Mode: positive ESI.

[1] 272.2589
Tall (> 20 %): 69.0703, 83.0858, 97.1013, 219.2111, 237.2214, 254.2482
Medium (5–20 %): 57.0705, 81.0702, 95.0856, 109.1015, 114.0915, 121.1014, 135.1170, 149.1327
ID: Composition C16H34NO2+; not identified further. Retention time: 11.0 min.
Ranked candidates for C16H33NO2 [M+H]+: 16-hydroxyhexadecanamide, NC(=O)CCCCCCCCCCCCCCCO: 0.08; not listed: 0.92
Peak formulas, by exact mass: 57.0705 C4H9+; 69.0703 C5H9+; 81.0702 C6H9+; 83.0858 C6H11+; 95.0856 C7H11+; 97.1013 C7H13+; 109.1015 C8H13+; 114.0915 C6H12NO+; 121.1014 C9H13+; 135.1170 C10H15+; 149.1327 C11H17+; 219.2111 C16H27+; 237.2214 C16H29O+; 254.2482 C16H32NO+

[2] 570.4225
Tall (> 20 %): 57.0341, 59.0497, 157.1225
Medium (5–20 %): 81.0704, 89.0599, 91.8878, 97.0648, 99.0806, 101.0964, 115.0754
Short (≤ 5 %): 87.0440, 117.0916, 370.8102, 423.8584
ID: Likely formula C28H56O10 ([M+NH4]+, ion C28H60NO10+). Retention time: 11.1 min.
Peak formulas, by exact mass: 57.0341 C3H5O+; 59.0497 C3H7O+; 81.0704 C6H9+; 87.0440 C4H7O2+; 89.0599 C4H9O2+; 97.0648 C6H9O+; 99.0806 C6H11O+; 101.0964 C6H13O+; 115.0754 C6H11O2+; 157.1225 C9H17O2+

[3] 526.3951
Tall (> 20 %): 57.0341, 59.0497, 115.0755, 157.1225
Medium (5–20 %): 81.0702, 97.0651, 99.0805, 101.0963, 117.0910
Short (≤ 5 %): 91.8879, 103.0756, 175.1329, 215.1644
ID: Likely formula C26H52O9 ([M+NH4]+, ion C26H56NO9+). Retention time: 11.1 min.
Peak formulas, by exact mass: 57.0341 C3H5O+; 59.0497 C3H7O+; 81.0702 C6H9+; 97.0651 C6H9O+; 99.0805 C6H11O+; 101.0963 C6H13O+; 115.0755 C6H11O2+; 117.0910 C6H13O2+; 157.1225 C9H17O2+; 215.1644 C12H23O3+

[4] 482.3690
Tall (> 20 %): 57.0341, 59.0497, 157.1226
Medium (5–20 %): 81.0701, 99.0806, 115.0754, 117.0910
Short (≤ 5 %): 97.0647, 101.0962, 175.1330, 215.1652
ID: Likely formula C24H48O8 ([M+NH4]+, ion C24H52NO8+). Retention time: 11.1 min.
Ranked candidates for C24H48O8 [M+NH4]+: C=CCOCC(C)OCC(C)OCC(C)OCC(C)OCC(C)OCC(C)OCC(C)O (in silico): 0.22; not listed: 0.78
Peak formulas, by exact mass: 57.0341 C3H5O+; 59.0497 C3H7O+; 81.0701 C6H9+; 99.0806 C6H11O+; 101.0962 C6H13O+; 115.0754 C6H11O2+; 117.0910 C6H13O2+; 157.1226 C9H17O2+

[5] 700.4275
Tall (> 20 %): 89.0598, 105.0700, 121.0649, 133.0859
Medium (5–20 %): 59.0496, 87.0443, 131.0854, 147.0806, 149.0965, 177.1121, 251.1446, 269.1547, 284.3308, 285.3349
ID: Likely formula C36H58O12 ([M+NH4]+, ion C36H62NO12+). Retention time: 11.1 min.
Peak formulas, by exact mass: 59.0496 C3H7O+; 87.0443 C4H7O2+; 89.0598 C4H9O2+; 105.0700 C8H9+; 121.0649 C8H9O+; 131.0854 C10H11+; 133.0859 C6H13O3+; 147.0806 C10H11O+; 149.0965 C10H13O+; 177.1121 C8H17O4+; 269.1547 C18H21O2+; 284.3308 C19H42N+

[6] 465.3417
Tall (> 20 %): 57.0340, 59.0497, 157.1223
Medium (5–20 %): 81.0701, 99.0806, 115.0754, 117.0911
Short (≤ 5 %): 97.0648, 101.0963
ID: Composition C24H49O8+; not identified further. Class: Organooxygen compounds. Retention time: 11.1 min.
Peak formulas, by exact mass: 57.0340 C3H5O+; 59.0497 C3H7O+; 81.0701 C6H9+; 99.0806 C6H11O+; 115.0754 C6H11O2+; 117.0911 C6H13O2+; 157.1223 C9H17O2+

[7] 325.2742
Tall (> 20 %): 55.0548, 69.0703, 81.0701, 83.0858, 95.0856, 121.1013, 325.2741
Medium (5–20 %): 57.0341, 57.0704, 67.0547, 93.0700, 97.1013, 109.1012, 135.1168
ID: Likely formula C20H38O4 ([M+H-H2O]+, ion C20H37O3+). Retention time: 11.4 min.
Peak formulas, by exact mass: 55.0548 C4H7+; 57.0341 C3H5O+; 57.0704 C4H9+; 67.0547 C5H7+; 69.0703 C5H9+; 81.0701 C6H9+; 83.0858 C6H11+; 93.0700 C7H9+; 95.0856 C7H11+; 97.1013 C7H13+; 109.1012 C8H13+; 121.1013 C9H13+; 135.1168 C10H15+; 325.2741 C20H37O3+ (precursor)

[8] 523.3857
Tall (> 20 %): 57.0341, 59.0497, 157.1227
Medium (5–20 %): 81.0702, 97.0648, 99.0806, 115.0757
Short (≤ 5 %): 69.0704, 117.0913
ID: Composition C27H55O9+; not identified further. Class: Organooxygen compounds. Retention time: 11.4 min.
Peak formulas, by exact mass: 57.0341 C3H5O+; 59.0497 C3H7O+; 81.0702 C6H9+; 97.0648 C6H9O+; 99.0806 C6H11O+; 115.0757 C6H11O2+; 117.0913 C6H13O2+; 157.1227 C9H17O2+

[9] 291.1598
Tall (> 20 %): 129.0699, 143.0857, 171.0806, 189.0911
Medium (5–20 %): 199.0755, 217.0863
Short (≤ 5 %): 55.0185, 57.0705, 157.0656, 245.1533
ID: Likely formula C17H22O4 ([M+H]+, ion C17H23O4+). Retention time: 11.5 min.
Peak formulas, by exact mass: 55.0185 C3H3O+; 129.0699 C10H9+; 143.0857 C11H11+; 157.0656 C11H9O+; 171.0806 C12H11O+; 189.0911 C12H13O2+; 217.0863 C13H13O3+

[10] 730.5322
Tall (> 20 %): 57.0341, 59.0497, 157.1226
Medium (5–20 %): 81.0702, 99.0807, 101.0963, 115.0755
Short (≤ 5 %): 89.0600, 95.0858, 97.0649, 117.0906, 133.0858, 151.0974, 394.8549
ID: Likely formula C36H72O13 ([M+NH4]+, ion C36H76NO13+). Retention time: 11.5 min.
Ranked candidates for C36H72O13 [M+NH4]+: CC(O)COC(C)COC(C)COC(C)COC(C)COC(C)COC(C)COC(C)COC(C)COC(C)COC(C)COCC1CO1 (in silico): 0.05; CC(CO)OCC(C)OCC(C)OCC(C)OCC(C)OCC(C)OCC(C)OCC(C)OCC(C)OCC(C)OCC(C)OCC1CO1 (in silico): 0.04; C=CCOCC(C)OCC(C)OCC(C)OCC(C)OCC(C)OCC(C)OCC(C)OCC(C)OCC(C)OCCOCCOCCO (in silico): 0.03; not listed: 0.88
Peak formulas, by exact mass: 57.0341 C3H5O+; 59.0497 C3H7O+; 81.0702 C6H9+; 89.0600 C4H9O2+; 97.0649 C6H9O+; 99.0807 C6H11O+; 101.0963 C6H13O+; 115.0755 C6H11O2+; 157.1226 C9H17O2+

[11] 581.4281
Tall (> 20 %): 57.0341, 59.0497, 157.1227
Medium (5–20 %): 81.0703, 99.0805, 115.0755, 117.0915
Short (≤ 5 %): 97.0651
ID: Composition C30H61O10+; not identified further. Retention time: 11.7 min.
Peak formulas, by exact mass: 57.0341 C3H5O+; 59.0497 C3H7O+; 81.0703 C6H9+; 99.0805 C6H11O+; 115.0755 C6H11O2+; 117.0915 C6H13O2+; 157.1227 C9H17O2+

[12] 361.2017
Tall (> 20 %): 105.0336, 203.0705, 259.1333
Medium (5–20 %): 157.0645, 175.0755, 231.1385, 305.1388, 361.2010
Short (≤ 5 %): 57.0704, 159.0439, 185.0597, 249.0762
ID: Composition C21H29O5+; not identified further. Retention time: 11.7 min.
Peak formulas, by exact mass: 105.0336 C7H5O+; 157.0645 C11H9O+; 175.0755 C11H11O2+; 203.0705 C12H11O3+; 231.1385 C15H19O2+; 249.0762 C13H13O5+; 259.1333 C16H19O3+; 305.1388 C17H21O5+; 361.2010 C21H29O5+ (precursor)

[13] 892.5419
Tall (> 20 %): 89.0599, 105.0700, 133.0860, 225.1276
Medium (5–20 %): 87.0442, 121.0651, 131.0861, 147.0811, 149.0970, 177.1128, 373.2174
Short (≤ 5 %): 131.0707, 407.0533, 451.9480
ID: Likely formula C48H74O14 ([M+NH4]+, ion C48H78NO14+). Retention time: 11.8 min.
Ranked candidates for C48H74O14 [M+NH4]+: CC(c1ccccc1)c1ccc(OCCOCCOCCOCCOCCOCCOCCOCCOCCOCCOCCOCCOCCO)c(C(C)c2ccccc2)c1: 0.30; not listed: 0.70
Peak formulas, by exact mass: 87.0442 C4H7O2+; 105.0700 C8H9+; 121.0651 C8H9O+; 131.0707 C6H11O3+; 131.0861 C10H11+; 147.0811 C10H11O+; 149.0970 C10H13O+; 225.1276 C16H17O+; 373.2174 C26H29O2+

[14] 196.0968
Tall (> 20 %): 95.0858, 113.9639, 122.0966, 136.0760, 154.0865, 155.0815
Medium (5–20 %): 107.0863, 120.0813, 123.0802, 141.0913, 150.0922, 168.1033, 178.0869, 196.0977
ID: Composition C10H14NO3+; not identified further. Retention time: 11.9 min.
Ranked candidates for C10H15NO4 [M+H-H2O]+: kainic acid, C=C(C)C1CNC(C(=O)O)C1CC(=O)O: 0.30; not listed: 0.70
Peak formulas, by exact mass: 95.0858 C7H11+; 107.0863 C8H11+; 120.0813 C8H10N+; 122.0966 C8H12N+; 123.0802 C8H11O+; 136.0760 C8H10NO+; 141.0913 C8H13O2+; 150.0922 C9H12NO+; 154.0865 C8H12NO2+; 178.0869 C10H12NO2+; 196.0977 C10H14NO3+ (precursor)

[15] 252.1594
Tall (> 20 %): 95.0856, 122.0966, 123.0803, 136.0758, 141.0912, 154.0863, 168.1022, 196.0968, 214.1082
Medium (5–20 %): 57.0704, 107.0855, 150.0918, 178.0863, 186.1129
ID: Composition C14H22NO3+; not identified further. Retention time: 11.9 min.
Peak formulas, by exact mass: 57.0704 C4H9+; 95.0856 C7H11+; 107.0855 C8H11+; 122.0966 C8H12N+; 123.0803 C8H11O+; 136.0758 C8H10NO+; 141.0912 C8H13O2+; 150.0918 C9H12NO+; 154.0863 C8H12NO2+; 168.1022 C9H14NO2+; 178.0863 C10H12NO2+; 186.1129 C9H16NO3+; 196.0968 C10H14NO3+

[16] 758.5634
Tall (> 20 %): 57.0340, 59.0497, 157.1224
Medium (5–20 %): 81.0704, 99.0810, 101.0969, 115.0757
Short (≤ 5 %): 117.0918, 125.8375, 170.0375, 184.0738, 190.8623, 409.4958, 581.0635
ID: Composition C38H80NO13+; not identified further. Retention time: 12.0 min.
Ranked candidates for C38H76O13 [M+NH4]+: C=CCOC(C)COC(C)COC(C)COC(C)COC(C)COC(C)COC(C)COC(C)COC(C)COC(C)COC(C)COCCO (in silico): 0.14; C=COCC(C)OCC(C)OCC(C)OCC(C)OCC(C)OCC(C)OCC(C)OCC(C)OCC(C)OCC(C)OCC(C)OCC(C)O (in silico): 0.06; CCC(C)C(=O)OC(C)COC(C)COC(C)COC(C)COC(C)COC(C)COC(C)COC(C)COC(C)COC(C)COC(C)CO: 0.04; not listed: 0.76
Peak formulas, by exact mass: 57.0340 C3H5O+; 59.0497 C3H7O+; 81.0704 C6H9+; 99.0810 C6H11O+; 101.0969 C6H13O+; 115.0757 C6H11O2+; 117.0918 C6H13O2+; 157.1224 C9H17O2+

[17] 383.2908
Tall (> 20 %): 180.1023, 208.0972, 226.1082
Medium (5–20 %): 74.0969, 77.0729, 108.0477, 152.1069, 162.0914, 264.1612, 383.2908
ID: Tentative composition C21H39N2O4+. Retention time: 12.0 min.
Peak formulas, by exact mass: 74.0969 C4H12N+; 152.1069 C9H14NO+; 162.0914 C10H12NO+; 180.1023 C10H14NO2+; 208.0972 C11H14NO3+; 226.1082 C11H16NO4+; 383.2908 C21H39N2O4+ (precursor)

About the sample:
Source given for the study: 818|Bacteroides thetaiotaomicron
Instrument: Q Exactive
Preparation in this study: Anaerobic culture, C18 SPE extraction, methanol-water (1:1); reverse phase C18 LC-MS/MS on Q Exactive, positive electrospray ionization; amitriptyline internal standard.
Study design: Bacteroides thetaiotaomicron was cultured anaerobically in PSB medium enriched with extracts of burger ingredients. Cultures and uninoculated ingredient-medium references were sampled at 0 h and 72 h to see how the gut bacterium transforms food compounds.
Run details: treatment: Buns extract; extract: C18 SPE, methanol-water (1:1); time: 72 h; medium: PSB; method: C18 reverse phase, positive mode, Q Exactive
Dataset: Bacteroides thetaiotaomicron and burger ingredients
